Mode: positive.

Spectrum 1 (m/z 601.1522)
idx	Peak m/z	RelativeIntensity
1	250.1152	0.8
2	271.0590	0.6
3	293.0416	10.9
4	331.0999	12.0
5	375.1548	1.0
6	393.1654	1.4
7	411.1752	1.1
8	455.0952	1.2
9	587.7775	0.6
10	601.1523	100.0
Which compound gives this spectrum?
Composition C27H30NaO14+; not identified further. Estimated probability 1.00. Elutes at 4.5 min.
Structure candidates for C27H30O14 [M+Na]+, most likely first: Rhoifolin, CC1OC(OC2C(Oc3cc(O)c4c(=O)cc(-c5ccc(O)cc5)oc4c3)OC(CO)C(O)C2O)C(O)C(O)C1O (0.14); CC1OC(OCC2OC(Oc3cc(O)c4c(=O)c(O)c(-c5ccccc5)oc4c3)C(O)C(O)C2O)C(O)C(O)C1O (0.08); CC1OC(OCC2OC(Oc3c(-c4ccccc4)oc4cc(O)cc(O)c4c3=O)C(O)C(O)C2O)C(O)C(O)C1O (0.07); CC1OC(OCC2OC(Oc3ccc(-c4coc5cc(O)cc(O)c5c4=O)cc3)C(O)C(O)C2O)C(O)C(O)C1O (0.05); something else (0.66)
Peak assignments: 601.1523: C27H30NaO14+ precursor; 455.0952: C21H20NaO10+ (C6H10O4 lost); 331.0999: C12H20NaO9+; 293.0416: C15H10NaO5+

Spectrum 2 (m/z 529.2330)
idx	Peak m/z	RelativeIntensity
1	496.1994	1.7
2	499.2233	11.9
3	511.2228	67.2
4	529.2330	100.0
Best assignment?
Tentative composition C31H33N2O6+. Estimated probability 0.90. Elutes at 4.4 min.
Peak assignments: 529.2330: C31H33N2O6+ precursor; 511.2228: C31H31N2O5+ (H2O lost); 499.2233: C30H31N2O5+ (CH2O lost)

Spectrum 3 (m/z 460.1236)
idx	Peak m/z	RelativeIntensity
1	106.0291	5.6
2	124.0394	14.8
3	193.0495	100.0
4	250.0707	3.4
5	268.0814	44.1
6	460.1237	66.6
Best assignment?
Tentative composition C22H22NO10+. Estimated probability 0.84. Elutes at 4.5 min.
Peak assignments: 460.1237: C22H22NO10+ precursor; 268.0814: C12H14NO6+ (C10H8O4 lost); 193.0495: C10H9O4+; 124.0394: C6H6NO2+; 106.0291: C6H4NO+

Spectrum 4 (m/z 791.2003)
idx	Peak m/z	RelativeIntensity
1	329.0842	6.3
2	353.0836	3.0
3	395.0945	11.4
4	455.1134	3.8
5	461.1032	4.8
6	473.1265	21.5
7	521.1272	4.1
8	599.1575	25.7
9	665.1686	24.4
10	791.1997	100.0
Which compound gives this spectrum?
C34H40NaO20+; most likely C34H40O20 as [M+Na]+. No structure assigned. Estimated probability 0.97. Elutes at 4.4 min.
Peak assignments: 791.1997: C34H40NaO20+ precursor; 665.1686: C28H34NaO17+ (C6H6O3 lost); 599.1575: C24H32NaO16+ (C10H8O4 lost); 521.1272: C22H26NaO13+; 473.1265: C18H26NaO13+; 395.0945: C16H20NaO10+; 353.0836: C14H18NaO9+; 329.0842: C12H18NaO9+

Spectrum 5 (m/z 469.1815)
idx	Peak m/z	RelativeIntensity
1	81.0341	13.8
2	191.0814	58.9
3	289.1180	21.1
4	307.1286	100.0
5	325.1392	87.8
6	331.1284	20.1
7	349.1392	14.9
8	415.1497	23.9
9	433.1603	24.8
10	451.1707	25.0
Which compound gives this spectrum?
Tentative composition C21H29N2O10+. Estimated probability 0.85. Elutes at 4.4 min.
Peak assignments: 451.1707: C21H27N2O9+ (H2O lost); 433.1603: C21H25N2O8+ (2 H2O lost); 415.1497: C21H23N2O7+ (3 H2O lost); 349.1392: C17H21N2O6+ (C4H8O4 lost); 331.1284: C17H19N2O5+ (C4H10O5 lost); 325.1392: C15H21N2O6+ (C6H8O4 lost); 307.1286: C15H19N2O5+ (C6H10O5 lost); 289.1180: C15H17N2O4+ (C6H12O6 lost); 191.0814: C10H11N2O2+; 81.0341: C5H5O+

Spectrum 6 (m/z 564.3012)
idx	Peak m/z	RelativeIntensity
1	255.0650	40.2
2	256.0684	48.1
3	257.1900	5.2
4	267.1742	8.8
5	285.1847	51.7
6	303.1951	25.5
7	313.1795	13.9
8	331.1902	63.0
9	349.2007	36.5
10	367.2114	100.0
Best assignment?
C26H46NO12+; most likely C26H42O12 as [M+NH4]+. No structure assigned. Likely class: Prenol lipids. Estimated probability 0.99. Elutes at 4.0 min.
Peak assignments: 367.2114: C20H31O6+ (C6H15NO6 lost); 303.1951: C19H27O3+; 285.1847: C19H25O2+; 267.1742: C19H23O+; 257.1900: C18H25O+; 255.0650: C15H11O4+

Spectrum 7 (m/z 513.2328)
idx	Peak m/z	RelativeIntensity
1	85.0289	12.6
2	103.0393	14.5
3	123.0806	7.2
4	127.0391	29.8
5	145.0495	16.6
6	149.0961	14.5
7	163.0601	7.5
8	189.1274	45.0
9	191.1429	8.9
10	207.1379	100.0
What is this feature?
Composition C25H37O11+; not identified further. Estimated probability 1.00. Elutes at 4.5 min.
Peak assignments: 207.1379: C13H19O2+; 191.1429: C13H19O+; 189.1274: C13H17O+; 163.0601: C6H11O5+; 149.0961: C10H13O+; 145.0495: C6H9O4+; 127.0391: C6H7O3+; 123.0806: C8H11O+; 103.0393: C4H7O3+; 85.0289: C4H5O2+

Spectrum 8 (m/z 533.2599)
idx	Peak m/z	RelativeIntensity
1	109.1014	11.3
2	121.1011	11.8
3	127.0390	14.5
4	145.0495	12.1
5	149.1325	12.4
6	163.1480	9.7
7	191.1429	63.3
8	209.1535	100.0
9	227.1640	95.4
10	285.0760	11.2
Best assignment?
C25H41O12+; most likely C25H40O12 as [M+H]+. No structure assigned. Estimated probability 0.96. Elutes at 4.5 min.
Peak assignments: 285.0760: C16H13O5+; 227.1640: C13H23O3+; 209.1535: C13H21O2+; 191.1429: C13H19O+; 163.1480: C12H19+; 149.1325: C11H17+; 145.0495: C6H9O4+; 127.0390: C6H7O3+; 121.1011: C9H13+; 109.1014: C8H13+

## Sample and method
Source: Baptisia tinctoria
Mass spectrometer: Orbitrap Fusion
Sample: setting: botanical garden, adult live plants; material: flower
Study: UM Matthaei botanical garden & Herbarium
Keywords: Plant peptides
